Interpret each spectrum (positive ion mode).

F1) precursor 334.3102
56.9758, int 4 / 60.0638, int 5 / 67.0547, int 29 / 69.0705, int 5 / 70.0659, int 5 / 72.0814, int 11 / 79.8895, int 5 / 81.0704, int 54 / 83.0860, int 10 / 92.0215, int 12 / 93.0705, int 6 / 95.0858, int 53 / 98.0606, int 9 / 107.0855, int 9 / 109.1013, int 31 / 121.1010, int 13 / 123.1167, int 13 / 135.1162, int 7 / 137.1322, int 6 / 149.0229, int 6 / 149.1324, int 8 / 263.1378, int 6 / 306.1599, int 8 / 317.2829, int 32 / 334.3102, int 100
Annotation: Composition C22H40NO+; not identified further. RT 5.9 min.
Peak formulas, by exact mass: 67.0547 C5H7+; 69.0705 C5H9+; 70.0659 C4H8N+; 72.0814 C4H10N+; 81.0704 C6H9+; 83.0860 C6H11+; 93.0705 C7H9+; 95.0858 C7H11+; 98.0606 C5H8NO+; 107.0855 C8H11+; 109.1013 C8H13+; 121.1010 C9H13+; 123.1167 C9H15+; 135.1162 C10H15+; 137.1322 C10H17+; 149.1324 C11H17+; 334.3102 precursor

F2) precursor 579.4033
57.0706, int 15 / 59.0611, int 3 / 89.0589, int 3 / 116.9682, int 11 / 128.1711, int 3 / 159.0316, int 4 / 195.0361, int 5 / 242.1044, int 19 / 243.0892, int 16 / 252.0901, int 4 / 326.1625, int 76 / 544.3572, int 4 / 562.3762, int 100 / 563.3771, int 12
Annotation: Not annotated. RT 5.9 min.

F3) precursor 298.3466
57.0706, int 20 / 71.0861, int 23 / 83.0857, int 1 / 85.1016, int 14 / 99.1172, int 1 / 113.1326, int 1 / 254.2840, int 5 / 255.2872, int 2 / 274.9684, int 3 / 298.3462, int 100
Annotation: Composition C20H44N+; not identified further. RT 5.9 min.
Peak formulas, by exact mass: 57.0706 C4H9+; 71.0861 C5H11+; 85.1016 C6H13+; 254.2840 C17H36N+ (loss of C3H8); 298.3462 precursor

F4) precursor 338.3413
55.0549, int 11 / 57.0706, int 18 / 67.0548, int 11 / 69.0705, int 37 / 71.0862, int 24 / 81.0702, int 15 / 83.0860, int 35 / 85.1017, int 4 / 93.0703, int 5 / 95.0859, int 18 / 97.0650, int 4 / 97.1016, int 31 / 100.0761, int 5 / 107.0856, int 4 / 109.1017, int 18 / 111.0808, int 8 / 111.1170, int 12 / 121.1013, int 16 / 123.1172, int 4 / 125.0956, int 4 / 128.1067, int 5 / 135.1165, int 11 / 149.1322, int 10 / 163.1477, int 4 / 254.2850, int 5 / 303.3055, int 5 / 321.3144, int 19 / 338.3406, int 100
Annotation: C22H43NO, seen as [M+H]+: FA 22:1 amide. RT 6.0 min.
Peak formulas, by exact mass: 55.0549 C4H7+; 57.0706 C4H9+; 67.0548 C5H7+; 69.0705 C5H9+; 71.0862 C5H11+; 81.0702 C6H9+; 83.0860 C6H11+; 85.1017 C6H13+; 93.0703 C7H9+; 95.0859 C7H11+; 97.0650 C6H9O+; 97.1016 C7H13+; 100.0761 C5H10NO+; 107.0856 C8H11+; 109.1017 C8H13+; 111.0808 C7H11O+; 111.1170 C8H15+; 121.1013 C9H13+; 123.1172 C9H15+; 125.0956 C8H13O+; 128.1067 C7H14NO+; 135.1165 C10H15+; 149.1322 C11H17+; 163.1477 C12H19+; 303.3055 C22H39+ (loss of H2O + NH3); 338.3406 precursor

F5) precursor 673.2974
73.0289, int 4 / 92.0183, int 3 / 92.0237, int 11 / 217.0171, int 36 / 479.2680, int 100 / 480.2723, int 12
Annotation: Unassigned. RT 6.1 min.

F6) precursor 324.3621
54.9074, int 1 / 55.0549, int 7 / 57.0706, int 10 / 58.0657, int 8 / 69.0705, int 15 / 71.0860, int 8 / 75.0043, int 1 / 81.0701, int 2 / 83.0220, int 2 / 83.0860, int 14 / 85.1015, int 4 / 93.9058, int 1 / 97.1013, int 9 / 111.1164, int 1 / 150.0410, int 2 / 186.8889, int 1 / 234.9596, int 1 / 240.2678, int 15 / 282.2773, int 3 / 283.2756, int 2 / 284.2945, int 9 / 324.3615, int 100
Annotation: Composition C22H46N+; not identified further. RT 6.2 min.
Peak formulas, by exact mass: 55.0549 C4H7+; 57.0706 C4H9+; 58.0657 C3H8N+; 69.0705 C5H9+; 71.0860 C5H11+; 81.0701 C6H9+; 83.0860 C6H11+; 85.1015 C6H13+; 97.1013 C7H13+; 111.1164 C8H15+; 324.3615 precursor

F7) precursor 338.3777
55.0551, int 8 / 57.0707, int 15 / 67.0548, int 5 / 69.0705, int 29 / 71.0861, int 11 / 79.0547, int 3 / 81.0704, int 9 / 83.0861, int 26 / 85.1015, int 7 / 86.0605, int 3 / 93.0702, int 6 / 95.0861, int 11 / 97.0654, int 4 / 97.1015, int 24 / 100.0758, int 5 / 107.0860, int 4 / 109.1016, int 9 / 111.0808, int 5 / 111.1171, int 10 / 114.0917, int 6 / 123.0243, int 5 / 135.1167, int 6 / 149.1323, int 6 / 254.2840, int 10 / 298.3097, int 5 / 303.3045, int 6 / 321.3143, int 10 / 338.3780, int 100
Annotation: Composition C23H48N+; not identified further. Possibly formed in the source. RT 6.2 min.
Peak formulas, by exact mass: 55.0551 C4H7+; 57.0707 C4H9+; 67.0548 C5H7+; 69.0705 C5H9+; 71.0861 C5H11+; 81.0704 C6H9+; 83.0861 C6H11+; 85.1015 C6H13+; 95.0861 C7H11+; 97.1015 C7H13+; 109.1016 C8H13+; 111.1171 C8H15+; 254.2840 C17H36N+ (loss of C6H12); 338.3780 precursor

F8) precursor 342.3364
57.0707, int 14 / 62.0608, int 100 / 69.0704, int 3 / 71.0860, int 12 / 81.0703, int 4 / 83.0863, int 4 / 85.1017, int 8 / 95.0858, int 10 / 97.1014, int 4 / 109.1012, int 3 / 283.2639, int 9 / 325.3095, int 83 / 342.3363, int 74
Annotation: N-acylethanolamine; NAE 19:0; C21H43NO2; [M+H]+. The spectrum gives chain length, not branching or attachment site. RT 6.2 min.
Peak formulas, by exact mass: 57.0707 C4H9+; 62.0608 C2H8NO+; 71.0860 C5H11+; 81.0703 C6H9+; 83.0863 C6H11+; 85.1017 C6H13+; 95.0858 C7H11+; 97.1014 C7H13+; 283.2639 C18H35O2+ (loss of C3H9N); 342.3363 precursor

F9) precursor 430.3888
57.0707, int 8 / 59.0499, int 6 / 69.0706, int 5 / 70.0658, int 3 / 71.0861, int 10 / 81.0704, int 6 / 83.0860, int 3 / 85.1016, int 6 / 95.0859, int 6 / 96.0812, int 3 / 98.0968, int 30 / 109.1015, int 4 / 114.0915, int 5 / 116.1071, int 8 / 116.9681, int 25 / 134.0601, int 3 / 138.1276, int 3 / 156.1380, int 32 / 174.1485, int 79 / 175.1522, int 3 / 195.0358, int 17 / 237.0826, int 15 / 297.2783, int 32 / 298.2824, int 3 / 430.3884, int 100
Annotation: Likely formula C25H51NO4 ([M+H]+, ion C25H52NO4+). Class: Fatty Acyls. RT 6.2 min.
Ranked candidates for C25H51NO4 [M+H]+: 19% CCCCCCCCCCCCCCCC(=O)OC(C)CN(CC(C)O)CC(C)O (in silico); 81% other
Peak formulas, by exact mass: 57.0707 C4H9+; 59.0499 C3H7O+; 69.0706 C5H9+; 71.0861 C5H11+; 81.0704 C6H9+; 83.0860 C6H11+; 85.1016 C6H13+; 95.0859 C7H11+; 96.0812 C6H10N+; 98.0968 C6H12N+; 109.1015 C8H13+; 114.0915 C6H12NO+; 116.1071 C6H14NO+; 156.1380 C9H18NO+; 174.1485 C9H20NO2+; 430.3884 precursor

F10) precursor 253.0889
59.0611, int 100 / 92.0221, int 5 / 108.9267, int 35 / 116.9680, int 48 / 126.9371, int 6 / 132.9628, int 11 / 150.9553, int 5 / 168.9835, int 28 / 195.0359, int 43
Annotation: No annotation. RT 6.3 min.

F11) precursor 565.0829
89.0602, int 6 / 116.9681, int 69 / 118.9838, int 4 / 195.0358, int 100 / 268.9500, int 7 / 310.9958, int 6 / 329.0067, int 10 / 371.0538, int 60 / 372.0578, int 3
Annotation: Unassigned. RT 6.3 min.

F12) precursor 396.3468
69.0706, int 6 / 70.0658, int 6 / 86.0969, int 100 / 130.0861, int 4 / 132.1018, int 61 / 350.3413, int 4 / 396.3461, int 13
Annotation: Likely formula C24H45NO3 ([M+H]+, ion C24H46NO3+). Class: Carboxylic acids and derivatives. RT 6.3 min.
Peak formulas, by exact mass: 69.0706 C5H9+; 70.0658 C4H8N+; 86.0969 C5H12N+; 130.0861 C6H12NO2+; 132.1018 C6H14NO2+; 350.3413 C23H44NO+ (loss of CH2O2); 396.3461 precursor

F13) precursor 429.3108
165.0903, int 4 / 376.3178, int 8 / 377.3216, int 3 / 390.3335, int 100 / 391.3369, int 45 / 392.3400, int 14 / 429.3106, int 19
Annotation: Unassigned. RT 6.3 min.

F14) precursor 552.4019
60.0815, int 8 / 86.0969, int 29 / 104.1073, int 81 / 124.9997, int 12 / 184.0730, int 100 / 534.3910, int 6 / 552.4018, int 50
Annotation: LPC 20:0, C28H58NO7P, [M+H]+; lysophosphatidylcholine by its class-specific fragments. Branching and the place of the chain on the backbone are not determined. RT 6.4 min.
Peak formulas, by exact mass: 60.0815 C3H10N+; 86.0969 C5H12N+; 104.1073 C5H14NO+; 124.9997 C2H6O4P+; 184.0730 C5H15NO4P+; 552.4018 precursor

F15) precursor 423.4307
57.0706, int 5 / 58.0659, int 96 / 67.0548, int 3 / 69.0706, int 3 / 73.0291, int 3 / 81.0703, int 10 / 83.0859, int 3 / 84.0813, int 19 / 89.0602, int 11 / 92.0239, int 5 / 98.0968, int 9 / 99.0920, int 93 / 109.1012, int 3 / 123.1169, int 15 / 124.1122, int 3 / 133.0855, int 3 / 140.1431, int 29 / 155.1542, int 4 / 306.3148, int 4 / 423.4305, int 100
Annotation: Likely formula C27H54N2O ([M+H]+, ion C27H55N2O+). RT 6.4 min.
Ranked candidates for C27H54N2O [M+H]+: 39% N-(2,2,6,6-tetramethylpiperidin-4-yl)octadecanamide, CCCCCCCCCCCCCCCCCC(=O)NC1CC(C)(C)NC(C)(C)C1; 61% other
Peak formulas, by exact mass: 57.0706 C4H9+; 58.0659 C3H8N+; 81.0703 C6H9+; 84.0813 C5H10N+; 98.0968 C6H12N+; 99.0920 C5H11N2+; 123.1169 C9H15+; 140.1431 C9H18N+; 423.4305 precursor

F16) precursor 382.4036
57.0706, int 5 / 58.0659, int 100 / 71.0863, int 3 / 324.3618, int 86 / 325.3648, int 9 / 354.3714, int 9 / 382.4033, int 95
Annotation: Composition C25H52NO+; not identified further. RT 6.4 min.
Ranked candidates for C25H52NO [M]+: 9% CCCCCCCCCCCCCCCCCCCC[N+](C)(C)CC1CO1 (in silico); 4% CCCCCCCCCCCCCCCCCCCC[N+](C)(C)CC(C)=O (in silico); 87% other
Peak formulas, by exact mass: 57.0706 C4H9+; 58.0659 C3H8N+; 382.4033 precursor

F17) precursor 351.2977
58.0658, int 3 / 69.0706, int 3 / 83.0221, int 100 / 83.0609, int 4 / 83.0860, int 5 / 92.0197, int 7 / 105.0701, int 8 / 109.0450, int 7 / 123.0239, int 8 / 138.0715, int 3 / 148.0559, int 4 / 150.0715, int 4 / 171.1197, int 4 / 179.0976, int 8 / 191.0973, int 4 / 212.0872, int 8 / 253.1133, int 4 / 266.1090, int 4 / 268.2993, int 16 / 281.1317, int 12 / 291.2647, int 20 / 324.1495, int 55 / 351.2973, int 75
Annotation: No annotation. RT 6.4 min.

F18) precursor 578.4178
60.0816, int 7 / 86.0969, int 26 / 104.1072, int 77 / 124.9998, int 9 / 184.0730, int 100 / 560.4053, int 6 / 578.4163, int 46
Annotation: lysophosphatidylcholine; LPC 22:1; C30H60NO7P; [M+H]+. RT 6.4 min.
Peak formulas, by exact mass: 60.0816 C3H10N+; 86.0969 C5H12N+; 104.1072 C5H14NO+; 124.9998 C2H6O4P+; 184.0730 C5H15NO4P+; 578.4163 precursor

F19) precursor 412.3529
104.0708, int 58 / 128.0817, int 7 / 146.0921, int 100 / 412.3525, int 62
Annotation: Likely formula C23H45N3O3 ([M+H]+, ion C23H46N3O3+). RT 6.5 min.
Ranked candidates for C23H45N3O3 [M+H]+: 13% CCCCCCCCCCCCCCCCCC(=O)NC(=N)N(C)CC(=O)OC (in silico); 3% CCCCCCCCCCCCCCCCCC(=O)N(CCCC(=O)O)C(=N)N (in silico); 84% other
Peak formulas, by exact mass: 104.0708 C4H10NO2+; 128.0817 C5H10N3O+; 146.0921 C5H12N3O2+; 412.3525 precursor

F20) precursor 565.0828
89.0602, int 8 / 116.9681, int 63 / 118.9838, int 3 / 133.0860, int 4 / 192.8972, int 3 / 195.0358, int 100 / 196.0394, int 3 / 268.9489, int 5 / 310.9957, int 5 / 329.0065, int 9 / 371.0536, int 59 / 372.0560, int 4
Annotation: No annotation. RT 6.6 min.

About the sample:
Organism or sample type: Homo sapiens
Instrument: Q-Exactive MS
Study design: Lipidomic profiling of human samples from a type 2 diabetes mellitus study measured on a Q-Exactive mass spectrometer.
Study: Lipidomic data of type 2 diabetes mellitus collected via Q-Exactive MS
Keywords: metabolomics
